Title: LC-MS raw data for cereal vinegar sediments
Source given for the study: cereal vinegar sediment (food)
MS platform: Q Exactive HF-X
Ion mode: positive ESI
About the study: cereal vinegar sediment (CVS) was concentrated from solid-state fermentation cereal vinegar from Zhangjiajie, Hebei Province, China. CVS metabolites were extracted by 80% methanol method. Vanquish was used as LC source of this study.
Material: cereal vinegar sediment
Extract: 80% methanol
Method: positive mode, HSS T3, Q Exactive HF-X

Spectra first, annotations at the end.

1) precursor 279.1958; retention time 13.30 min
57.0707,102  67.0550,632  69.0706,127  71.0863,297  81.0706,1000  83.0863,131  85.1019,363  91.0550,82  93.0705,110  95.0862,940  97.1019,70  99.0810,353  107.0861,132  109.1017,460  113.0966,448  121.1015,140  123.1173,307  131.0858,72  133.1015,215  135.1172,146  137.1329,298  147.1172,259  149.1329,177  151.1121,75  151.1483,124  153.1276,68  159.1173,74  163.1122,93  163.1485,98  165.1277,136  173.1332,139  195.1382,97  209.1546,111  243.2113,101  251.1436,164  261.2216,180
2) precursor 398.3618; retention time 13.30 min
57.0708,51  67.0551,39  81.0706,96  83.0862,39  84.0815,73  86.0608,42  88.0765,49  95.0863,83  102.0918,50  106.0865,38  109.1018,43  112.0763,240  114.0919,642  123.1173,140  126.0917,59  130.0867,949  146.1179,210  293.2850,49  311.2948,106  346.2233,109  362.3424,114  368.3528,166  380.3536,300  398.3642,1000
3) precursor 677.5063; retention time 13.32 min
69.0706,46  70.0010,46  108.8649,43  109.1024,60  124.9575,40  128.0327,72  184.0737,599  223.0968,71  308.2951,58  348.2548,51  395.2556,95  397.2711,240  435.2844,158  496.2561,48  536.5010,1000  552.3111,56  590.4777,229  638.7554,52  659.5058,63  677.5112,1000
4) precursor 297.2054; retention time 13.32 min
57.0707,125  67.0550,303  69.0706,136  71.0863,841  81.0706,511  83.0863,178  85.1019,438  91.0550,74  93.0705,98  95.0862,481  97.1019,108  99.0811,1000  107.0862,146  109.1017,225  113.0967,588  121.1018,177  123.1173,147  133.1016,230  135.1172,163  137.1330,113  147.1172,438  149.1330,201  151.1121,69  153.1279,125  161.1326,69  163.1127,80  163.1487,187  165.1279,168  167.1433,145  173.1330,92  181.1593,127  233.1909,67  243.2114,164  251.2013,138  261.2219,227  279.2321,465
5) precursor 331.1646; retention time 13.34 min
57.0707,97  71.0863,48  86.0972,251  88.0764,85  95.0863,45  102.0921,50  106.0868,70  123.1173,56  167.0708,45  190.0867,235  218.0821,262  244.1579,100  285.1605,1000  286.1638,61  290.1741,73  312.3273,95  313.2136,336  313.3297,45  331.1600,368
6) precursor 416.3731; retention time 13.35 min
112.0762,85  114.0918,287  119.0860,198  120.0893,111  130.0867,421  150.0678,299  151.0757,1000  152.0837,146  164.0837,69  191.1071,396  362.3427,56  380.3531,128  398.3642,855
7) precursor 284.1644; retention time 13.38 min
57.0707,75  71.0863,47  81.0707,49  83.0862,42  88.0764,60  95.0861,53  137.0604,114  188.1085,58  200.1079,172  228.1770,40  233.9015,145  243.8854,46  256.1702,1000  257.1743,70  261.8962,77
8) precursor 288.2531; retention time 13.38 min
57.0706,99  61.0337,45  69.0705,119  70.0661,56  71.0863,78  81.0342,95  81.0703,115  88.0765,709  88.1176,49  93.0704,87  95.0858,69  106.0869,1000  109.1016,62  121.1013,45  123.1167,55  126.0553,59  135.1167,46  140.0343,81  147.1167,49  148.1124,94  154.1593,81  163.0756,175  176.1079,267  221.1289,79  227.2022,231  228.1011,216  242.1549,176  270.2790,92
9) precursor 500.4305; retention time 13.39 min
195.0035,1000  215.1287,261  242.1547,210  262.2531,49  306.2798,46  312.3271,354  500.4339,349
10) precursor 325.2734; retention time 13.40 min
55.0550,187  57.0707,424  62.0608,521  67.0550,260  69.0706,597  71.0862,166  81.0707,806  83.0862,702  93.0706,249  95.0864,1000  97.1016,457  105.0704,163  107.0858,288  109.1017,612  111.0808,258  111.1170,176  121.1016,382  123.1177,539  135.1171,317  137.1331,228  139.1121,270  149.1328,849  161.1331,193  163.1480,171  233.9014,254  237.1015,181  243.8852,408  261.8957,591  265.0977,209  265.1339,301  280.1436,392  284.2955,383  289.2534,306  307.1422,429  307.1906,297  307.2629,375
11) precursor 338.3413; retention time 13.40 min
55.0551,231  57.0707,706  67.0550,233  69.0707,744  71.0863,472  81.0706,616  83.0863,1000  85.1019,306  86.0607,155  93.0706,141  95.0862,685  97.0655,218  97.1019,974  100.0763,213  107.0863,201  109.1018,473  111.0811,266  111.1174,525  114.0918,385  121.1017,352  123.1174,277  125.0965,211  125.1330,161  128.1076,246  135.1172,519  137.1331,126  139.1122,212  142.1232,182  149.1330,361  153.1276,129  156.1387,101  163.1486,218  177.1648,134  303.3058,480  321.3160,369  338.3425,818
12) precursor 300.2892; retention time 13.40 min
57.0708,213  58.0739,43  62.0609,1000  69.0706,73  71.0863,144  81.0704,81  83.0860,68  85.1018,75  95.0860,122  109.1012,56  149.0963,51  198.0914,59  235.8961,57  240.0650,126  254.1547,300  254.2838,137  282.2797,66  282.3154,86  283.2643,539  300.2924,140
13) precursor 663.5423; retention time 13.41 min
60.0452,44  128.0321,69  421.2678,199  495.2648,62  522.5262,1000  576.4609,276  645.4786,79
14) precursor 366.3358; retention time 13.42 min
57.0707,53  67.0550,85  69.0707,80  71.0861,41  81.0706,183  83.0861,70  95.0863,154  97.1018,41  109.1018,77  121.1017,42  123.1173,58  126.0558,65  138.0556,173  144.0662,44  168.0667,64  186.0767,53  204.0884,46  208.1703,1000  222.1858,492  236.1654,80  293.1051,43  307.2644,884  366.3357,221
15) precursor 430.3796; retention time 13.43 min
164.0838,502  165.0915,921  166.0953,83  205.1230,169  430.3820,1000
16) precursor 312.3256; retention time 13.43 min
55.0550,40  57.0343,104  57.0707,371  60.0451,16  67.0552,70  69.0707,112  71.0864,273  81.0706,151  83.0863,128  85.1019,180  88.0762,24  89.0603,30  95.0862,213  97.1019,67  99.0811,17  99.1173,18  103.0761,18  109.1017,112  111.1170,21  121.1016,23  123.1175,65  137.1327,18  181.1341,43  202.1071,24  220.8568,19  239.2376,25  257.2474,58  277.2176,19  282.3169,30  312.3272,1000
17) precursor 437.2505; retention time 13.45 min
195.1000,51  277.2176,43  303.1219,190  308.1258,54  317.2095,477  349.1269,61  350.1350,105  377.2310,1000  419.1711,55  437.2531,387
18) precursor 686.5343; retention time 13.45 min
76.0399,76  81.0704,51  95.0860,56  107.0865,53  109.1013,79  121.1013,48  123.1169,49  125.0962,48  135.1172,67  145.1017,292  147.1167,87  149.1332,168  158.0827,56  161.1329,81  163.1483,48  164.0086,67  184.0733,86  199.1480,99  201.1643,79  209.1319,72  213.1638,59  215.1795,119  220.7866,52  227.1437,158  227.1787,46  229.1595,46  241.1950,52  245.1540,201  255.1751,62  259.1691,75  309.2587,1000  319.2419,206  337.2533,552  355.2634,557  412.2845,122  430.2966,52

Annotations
1 (279.1958): The ion is C17H27O3+.
Peak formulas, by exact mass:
  57.0707: C4H9+
  67.0550: C5H7+
  69.0706: C5H9+
  71.0863: C5H11+
  81.0706: C6H9+ (loss of C11H18O3)
  83.0863: C6H11+ (loss of C11H16O3)
  85.1019: C6H13+ (loss of C11H14O3)
  91.0550: C7H7+ (loss of C10H20O3)
  93.0705: C7H9+ (loss of C10H18O3)
  95.0862: C7H11+ (loss of C10H16O3)
  97.1019: C7H13+ (loss of C10H14O3)
  99.0810: C6H11O+ (loss of C11H16O2)
  107.0861: C8H11+ (loss of C9H16O3)
  109.1017: C8H13+ (loss of C9H14O3)
  113.0966: C7H13O+ (loss of C10H14O2)
  121.1015: C9H13+ (loss of C8H14O3)
  123.1173: C9H15+ (loss of C8H12O3)
  131.0858: C10H11+ (loss of C7H16O3)
  133.1015: C10H13+ (loss of C7H14O3)
  135.1172: C10H15+ (loss of C7H12O3)
  137.1329: C10H17+ (loss of C7H10O3)
  147.1172: C11H15+ (loss of C6H12O3)
  149.1329: C11H17+ (loss of C6H10O3)
  151.1121: C10H15O+ (loss of C7H12O2)
  151.1483: C11H19+ (loss of C6H8O3)
  153.1276: C10H17O+ (loss of C7H10O2)
  159.1173: C12H15+ (loss of C5H12O3)
  163.1122: C11H15O+ (loss of C6H12O2)
  163.1485: C12H19+ (loss of C5H8O3)
  165.1277: C11H17O+ (loss of C6H10O2)
  173.1332: C13H17+ (loss of C4H10O3)
  195.1382: C12H19O2+ (loss of C5H8O)
  209.1546: C13H21O2+ (loss of C4H6O)
2 (398.3618): The ion is C24H48NO3+.
Peak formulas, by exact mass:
  57.0708: C4H9+
  67.0551: C5H7+
  81.0706: C6H9+
  83.0862: C6H11+
  84.0815: C5H10N+
  86.0608: C4H8NO+
  88.0765: C4H10NO+
  95.0863: C7H11+
  102.0918: C5H12NO+
  106.0865: C4H12NO2+
  109.1018: C8H13+
  112.0763: C6H10NO+
  114.0919: C6H12NO+
  123.1173: C9H15+
  126.0917: C7H12NO+
  130.0867: C6H12NO2+
  146.1179: C7H16NO2+
  293.2850: C20H37O+ (loss of C4H11NO2)
  311.2948: C20H39O2+ (loss of C4H9NO)
  362.3424: C24H44NO+ (loss of 2 H2O)
  368.3528: C23H46NO2+ (loss of CH2O)
  380.3536: C24H46NO2+ (loss of H2O)
  398.3642: C24H48NO3+ (precursor)
3 (677.5063): No confident match or formula.
4 (297.2054): Best ion formula, uncertain: C17H29O4+.
Peak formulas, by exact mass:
  57.0707: C4H9+
  67.0550: C5H7+
  69.0706: C5H9+
  71.0863: C5H11+
  81.0706: C6H9+
  83.0863: C6H11+
  85.1019: C6H13+
  91.0550: C7H7+
  93.0705: C7H9+
  95.0862: C7H11+
  97.1019: C7H13+
  99.0811: C6H11O+ (loss of C11H18O3)
  107.0862: C8H11+ (loss of C9H18O4)
  109.1017: C8H13+ (loss of C9H16O4)
  113.0967: C7H13O+ (loss of C10H16O3)
  121.1018: C9H13+ (loss of C8H16O4)
  123.1173: C9H15+ (loss of C8H14O4)
  133.1016: C10H13+ (loss of C7H16O4)
  135.1172: C10H15+ (loss of C7H14O4)
  137.1330: C10H17+ (loss of C7H12O4)
  147.1172: C11H15+ (loss of C6H14O4)
  149.1330: C11H17+ (loss of C6H12O4)
  151.1121: C10H15O+ (loss of C7H14O3)
  153.1279: C10H17O+ (loss of C7H12O3)
  161.1326: C12H17+ (loss of C5H12O4)
  163.1127: C11H15O+ (loss of C6H14O3)
  163.1487: C12H19+ (loss of C5H10O4)
  165.1279: C11H17O+ (loss of C6H12O3)
  167.1433: C11H19O+ (loss of C6H10O3)
  181.1593: C12H21O+ (loss of C5H8O3)
  233.1909: C16H25O+ (loss of CH2O2 + H2O)
  251.2013: C16H27O2+ (loss of CH2O2)
5 (331.1646): The ion is C18H23N2O4+.
Peak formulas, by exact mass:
  57.0707: C4H9+
  71.0863: C5H11+
  86.0972: C5H12N+
  88.0764: C4H10NO+
  95.0863: C7H11+
  102.0921: C5H12NO+
  106.0868: C4H12NO2+
  123.1173: C9H15+
  167.0708: C9H11O3+ (loss of C9H12N2O)
  190.0867: C11H12NO2+ (loss of C7H11NO2)
  218.0821: C12H12NO3+ (loss of C6H11NO)
  244.1579: C15H20N2O+•
  285.1605: C17H21N2O2+ (loss of CH2O2)
6 (416.3731): No annotation.
7 (284.1644): The ion is C18H22NO2+.
Peak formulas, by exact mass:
  57.0707: C4H9+
  71.0863: C5H11+
  81.0707: C6H9+
  83.0862: C6H11+
  88.0764: C4H10NO+ (loss of C14H12O)
  95.0861: C7H11+ (loss of C11H11NO2)
  137.0604: C8H9O2+ (loss of C10H13N)
  188.1085: C12H14NO+ (loss of C6H8O)
  200.1079: C13H14NO+ (loss of C5H8O)
  256.1702: C17H22NO+ (loss of CO)
8 (288.2531): C16H33NO3, [M+H]+: Lauryl diethanolamide or an isomer (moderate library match). CCCCCCCCCCCC(=O)N(CCO)CCO Branching and double-bond position are not determined by this spectrum.
Peak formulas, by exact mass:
  57.0706: C4H9+
  70.0661: C4H8N+
  71.0863: C5H11+
  81.0703: C6H9+
  88.0765: C4H10NO+
  95.0858: C7H11+ (loss of C9H23NO3)
  106.0869: C4H12NO2+ (loss of C12H22O)
  109.1016: C8H13+ (loss of C8H21NO3)
  227.2022: C14H27O2+ (loss of C2H7NO)
9 (500.4305): Not annotated.
10 (325.2734): The ion is C20H37O3+. Estimated probability 0.99.
Chance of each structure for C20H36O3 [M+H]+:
  CC1(C)CCCC2(C)C1CCC(C)(O)C2CCC(C)(O)C1CO1, p=6%
  not listed, p=94%
Peak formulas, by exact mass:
  55.0550: C4H7+
  57.0707: C4H9+
  67.0550: C5H7+
  69.0706: C5H9+
  71.0862: C5H11+
  81.0707: C6H9+
  83.0862: C6H11+
  93.0706: C7H9+
  95.0864: C7H11+
  97.1016: C7H13+
  105.0704: C8H9+
  107.0858: C8H11+
  109.1017: C8H13+
  111.0808: C7H11O+
  111.1170: C8H15+
  121.1016: C9H13+
  123.1177: C9H15+
  135.1171: C10H15+ (loss of C10H22O3)
  137.1331: C10H17+ (loss of C10H20O3)
  139.1121: C9H15O+ (loss of C11H22O2)
  149.1328: C11H17+ (loss of C9H20O3)
  161.1331: C12H17+ (loss of C8H20O3)
  163.1480: C12H19+ (loss of C8H18O3)
  289.2534: C20H33O+ (loss of 2 H2O)
11 (338.3413): The ion is C22H44NO+. Estimated probability 1.00.
Peak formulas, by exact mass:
  55.0551: C4H7+
  57.0707: C4H9+
  67.0550: C5H7+
  69.0707: C5H9+
  71.0863: C5H11+
  81.0706: C6H9+
  83.0863: C6H11+
  85.1019: C6H13+
  86.0607: C4H8NO+
  93.0706: C7H9+
  95.0862: C7H11+
  97.0655: C6H9O+
  97.1019: C7H13+
  100.0763: C5H10NO+
  107.0863: C8H11+
  109.1018: C8H13+
  111.0811: C7H11O+
  111.1174: C8H15+
  114.0918: C6H12NO+
  121.1017: C9H13+
  123.1174: C9H15+
  125.0965: C8H13O+
  125.1330: C9H17+
  128.1076: C7H14NO+
  135.1172: C10H15+
  137.1331: C10H17+
  139.1122: C9H15O+ (loss of C13H29N)
  142.1232: C8H16NO+ (loss of C14H28)
  149.1330: C11H17+ (loss of C11H27NO)
  153.1276: C10H17O+ (loss of C12H27N)
  156.1387: C9H18NO+ (loss of C13H26)
  163.1486: C12H19+ (loss of C10H25NO)
  177.1648: C13H21+ (loss of C9H23NO)
  303.3058: C22H39+ (loss of H2O + NH3)
  321.3160: C22H41O+ (loss of NH3)
  338.3425: C22H44NO+ (precursor)
12 (300.2892): Fragments are those of a N-acylethanolamine. Mass fits NAE 16:0, C18H37NO2, as [M+H]+.
Peak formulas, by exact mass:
  57.0708: C4H9+
  62.0609: C2H8NO+
  69.0706: C5H9+
  71.0863: C5H11+
  81.0704: C6H9+
  83.0860: C6H11+
  85.1018: C6H13+
  95.0860: C7H11+
  109.1012: C8H13+ (loss of C10H25NO2)
  282.2797: C18H36NO+ (loss of H2O)
  283.2643: C18H35O2+ (loss of NH3)
  300.2924: C18H38NO2+ (precursor)
13 (663.5423): Lipid PE-Cer 34:0;O2 (C36H75N2O6P, [M+H]+); chains and positions are not fixed.
Peak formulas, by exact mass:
  60.0452: C2H6NO+
  522.5262: C34H68NO2+ (loss of C2H8NO4P)
14 (366.3358): The ion is C23H44NO2+.
Peak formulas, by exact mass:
  57.0707: C4H9+
  67.0550: C5H7+
  69.0707: C5H9+
  71.0861: C5H11+
  81.0706: C6H9+
  83.0861: C6H11+
  95.0863: C7H11+
  97.1018: C7H13+
  109.1018: C8H13+
  121.1017: C9H13+
  123.1173: C9H15+
  126.0558: C6H8NO2+
  208.1703: C13H22NO+ (loss of C10H22O)
  222.1858: C14H24NO+ (loss of C9H20O)
  307.2644: C20H35O2+ (loss of C3H9N)
  366.3357: C23H44NO2+ (precursor)
15 (430.3796): Unassigned.
16 (312.3256): The ion is C20H42NO+. Estimated probability 0.94.
Peak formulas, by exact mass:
  55.0550: C4H7+
  57.0343: C3H5O+
  57.0707: C4H9+
  60.0451: C2H6NO+
  67.0552: C5H7+
  69.0707: C5H9+
  71.0864: C5H11+
  81.0706: C6H9+
  83.0863: C6H11+
  85.1019: C6H13+
  88.0762: C4H10NO+
  95.0862: C7H11+
  97.1019: C7H13+
  99.0811: C6H11O+
  99.1173: C7H15+
  109.1017: C8H13+
  111.1170: C8H15+
  121.1016: C9H13+ (loss of C11H29NO)
  123.1175: C9H15+ (loss of C11H27NO)
  137.1327: C10H17+ (loss of C10H25NO)
  239.2376: C16H31O+ (loss of C4H11N)
  282.3169: C19H40N+ (loss of CH2O)
  312.3272: C20H42NO+ (precursor)
17 (437.2505): C22H38NaO7+; most likely C22H38O7 as [M+Na]+. No structure assigned.
Peak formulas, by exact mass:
  195.1000: C9H16NaO3+
  277.2176: C18H29O2+ (loss of C4H9NaO5)
  317.2095: C18H30NaO3+ (loss of C4H8O4)
  377.2310: C20H34NaO5+ (loss of C2H4O2)
  437.2531: C22H38NaO7+ (precursor)
18 (686.5343): The ion is C42H72NO6+. Estimated probability 0.99.
Peak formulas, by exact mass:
  76.0399: C2H6NO2+
  81.0704: C6H9+
  95.0860: C7H11+
  107.0865: C8H11+
  109.1013: C8H13+
  121.1013: C9H13+
  123.1169: C9H15+
  125.0962: C8H13O+
  135.1172: C10H15+
  145.1017: C11H13+
  147.1167: C11H15+
  149.1332: C11H17+
  158.0827: C7H12NO3+
  161.1329: C12H17+
  163.1483: C12H19+
  201.1643: C15H21+
  213.1638: C16H21+
  215.1795: C16H23+
  227.1437: C16H19O+
  229.1595: C16H21O+
  245.1540: C16H21O2+
  255.1751: C18H23O+
  309.2587: C23H33+
  337.2533: C24H33O+
  355.2634: C24H35O2+
  412.2845: C23H40O6+•
  430.2966: C26H40NO4+
